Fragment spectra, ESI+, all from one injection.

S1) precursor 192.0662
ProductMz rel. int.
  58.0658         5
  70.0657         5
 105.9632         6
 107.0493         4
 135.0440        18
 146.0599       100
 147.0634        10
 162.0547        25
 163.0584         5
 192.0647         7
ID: Likely formula C10H9NO3 ([M+H]+, ion C10H10NO3+). RT 122 s.
Fragment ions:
- 107.0493 C7H7O+ (C3H3NO2 lost)
- 135.0440 C8H7O2+ (C2H3NO lost)
- 146.0599 C9H8NO+ (CH2O2 lost)
- 162.0547 C9H8NO2+ (CH2O lost)
- 192.0647 precursor
Chance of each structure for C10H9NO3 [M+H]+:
- 5-hydroxyindole-3-acetic acid, O=C(O)Cc1c[nH]c2ccc(O)cc12 (48%)
- something else (52%)

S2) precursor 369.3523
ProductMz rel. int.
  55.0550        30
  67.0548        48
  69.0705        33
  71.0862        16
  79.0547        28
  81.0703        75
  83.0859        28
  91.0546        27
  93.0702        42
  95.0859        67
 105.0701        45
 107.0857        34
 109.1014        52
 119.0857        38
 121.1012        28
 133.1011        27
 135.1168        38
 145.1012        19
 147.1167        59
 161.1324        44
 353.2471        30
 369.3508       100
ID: The ion is best explained as C27H45+. RT 154 s.
Fragment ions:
- 55.0550 C4H7+
- 67.0548 C5H7+
- 69.0705 C5H9+
- 71.0862 C5H11+
- 79.0547 C6H7+
- 81.0703 C6H9+
- 83.0859 C6H11+
- 91.0546 C7H7+
- 93.0702 C7H9+
- 95.0859 C7H11+
- 105.0701 C8H9+
- 107.0857 C8H11+
- 109.1014 C8H13+
- 119.0857 C9H11+
- 121.1012 C9H13+
- 133.1011 C10H13+
- 135.1168 C10H15+
- 145.1012 C11H13+
- 147.1167 C11H15+
- 161.1324 C12H17+
- 369.3508 precursor

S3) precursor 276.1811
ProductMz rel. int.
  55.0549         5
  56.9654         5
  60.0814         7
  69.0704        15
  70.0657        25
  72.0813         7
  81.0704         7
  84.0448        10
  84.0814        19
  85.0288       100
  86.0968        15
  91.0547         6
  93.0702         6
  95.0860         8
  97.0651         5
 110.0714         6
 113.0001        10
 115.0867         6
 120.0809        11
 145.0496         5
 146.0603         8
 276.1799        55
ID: CAR 6:0;O, C13H25NO5, [M+H]+; acylcarnitine by its class-specific fragments. RT 108 s.
Fragment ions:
- 55.0549 C4H7+
- 60.0814 C3H10N+
- 69.0704 C5H9+
- 70.0657 C4H8N+
- 72.0813 C4H10N+
- 81.0704 C6H9+
- 84.0448 C4H6NO+
- 84.0814 C5H10N+
- 85.0288 C4H5O2+
- 86.0968 C5H12N+
- 91.0547 C7H7+
- 93.0702 C7H9+
- 95.0860 C7H11+
- 97.0651 C6H9O+
- 120.0809 C8H10N+
- 145.0496 C6H9O4+
- 146.0603 C9H8NO+
- 276.1799 precursor

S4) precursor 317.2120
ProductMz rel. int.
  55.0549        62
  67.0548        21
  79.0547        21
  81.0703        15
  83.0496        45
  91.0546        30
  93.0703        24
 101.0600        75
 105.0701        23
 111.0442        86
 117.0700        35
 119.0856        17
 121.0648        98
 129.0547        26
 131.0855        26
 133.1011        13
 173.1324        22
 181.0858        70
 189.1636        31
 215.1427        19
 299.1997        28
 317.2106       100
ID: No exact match. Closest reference: a known compound, CCC=CCC(O)C=CC1C(O)CC2OC(=CCCCC(=O)O)CC21 ([M+H]+ 351.2166), shifted by -34.0055 (-H2O2). So [M+H]+ of C20H28O3. The formula is firmer than the structure. RT 150 s.
Fragment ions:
- 55.0549 C4H7+
- 67.0548 C5H7+
- 79.0547 C6H7+
- 81.0703 C6H9+
- 83.0496 C5H7O+
- 91.0546 C7H7+
- 93.0703 C7H9+
- 101.0600 C5H9O2+
- 105.0701 C8H9+
- 111.0442 C6H7O2+
- 117.0700 C9H9+
- 119.0856 C9H11+
- 121.0648 C8H9O+
- 129.0547 C6H9O3+
- 131.0855 C10H11+
- 181.0858 C10H13O3+
- 317.2106 precursor

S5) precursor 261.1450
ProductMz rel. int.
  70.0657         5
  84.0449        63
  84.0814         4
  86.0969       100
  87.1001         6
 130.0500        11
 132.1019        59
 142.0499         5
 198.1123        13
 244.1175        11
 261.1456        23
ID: [M+H]+ of gamma-Glutamylleucine (C11H20N2O5); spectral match. O=C(O)C(N)CCC(=O)NC(CC(C)C)C(=O)O Regioisomers cannot be ruled out by MS2. (Organic acids and derivatives > Carboxylic acids and derivatives). RT 105 s.
Fragment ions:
- 84.0449 C4H6NO+
- 86.0969 C5H12N+
- 130.0500 C5H8NO3+
- 132.1019 C6H14NO2+
- 142.0499 C6H8NO3+
- 198.1123 C10H16NO3+ (CH5NO2 lost)
- 244.1175 C11H18NO5+ (NH3 lost)
- 261.1456 precursor

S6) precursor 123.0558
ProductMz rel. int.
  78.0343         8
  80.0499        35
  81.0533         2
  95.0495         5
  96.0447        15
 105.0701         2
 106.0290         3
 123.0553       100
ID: [M+H]+ of Nicotinamide (C6H6N2O); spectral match. NC(=O)c1cccnc1 Ambiguous: Isonicotinamide (NC(=O)c1ccncc1) fits too. Belongs to Organoheterocyclic compounds / Pyridines and derivatives. RT 107 s.
Fragment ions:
- 78.0343 C5H4N+ (CH3NO lost)
- 80.0499 C5H6N+ (HNCO lost)
- 96.0447 C5H6NO+ (HCN lost)
- 106.0290 C6H4NO+ (NH3 lost)
- 123.0553 precursor

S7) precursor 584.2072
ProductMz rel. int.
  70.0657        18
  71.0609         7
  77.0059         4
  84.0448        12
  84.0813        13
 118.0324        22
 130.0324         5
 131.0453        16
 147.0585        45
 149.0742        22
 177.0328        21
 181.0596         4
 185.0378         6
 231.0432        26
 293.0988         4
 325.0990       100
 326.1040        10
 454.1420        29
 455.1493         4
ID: Likely formula C21H37N5O10S2 ([M+H]+, ion C21H38N5O10S2+). RT 106 s.
Fragment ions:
- 70.0657 C4H8N+
- 71.0609 C3H7N2+
- 77.0059 C2H5OS+
- 84.0448 C4H6NO+
- 84.0813 C5H10N+
- 118.0324 C4H8NOS+
- 130.0324 C5H8NOS+
- 131.0453 C4H7N2O3+
- 147.0585 C5H11N2OS+
- 149.0742 C5H13N2OS+
- 177.0328 C5H9N2O3S+
- 185.0378 C7H9N2O2S+
Chance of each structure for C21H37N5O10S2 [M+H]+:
- CC(C)(CO)C(O)C(=O)NCCC(=O)NCCSSCC(NC(=O)CCC(N)C(=O)O)C(=O)NCC(=O)O (in silico) (23%)
- something else (77%)

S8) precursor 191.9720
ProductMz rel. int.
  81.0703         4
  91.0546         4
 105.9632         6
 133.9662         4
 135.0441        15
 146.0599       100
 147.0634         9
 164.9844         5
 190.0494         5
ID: No annotation. RT 115 s.

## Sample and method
Organism or sample type: Mus musculus
Acquired on: Q Exactive Plus
Study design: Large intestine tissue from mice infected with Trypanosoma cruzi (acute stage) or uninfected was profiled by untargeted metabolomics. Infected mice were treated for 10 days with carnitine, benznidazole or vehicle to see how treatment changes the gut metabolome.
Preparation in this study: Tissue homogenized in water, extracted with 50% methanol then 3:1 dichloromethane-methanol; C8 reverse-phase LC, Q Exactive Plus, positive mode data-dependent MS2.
Treatment: none (uninfected)
Material: large intestine tissue
Time: 10 days of treatment
Health: uninfected
Intestine segment position: C
Project: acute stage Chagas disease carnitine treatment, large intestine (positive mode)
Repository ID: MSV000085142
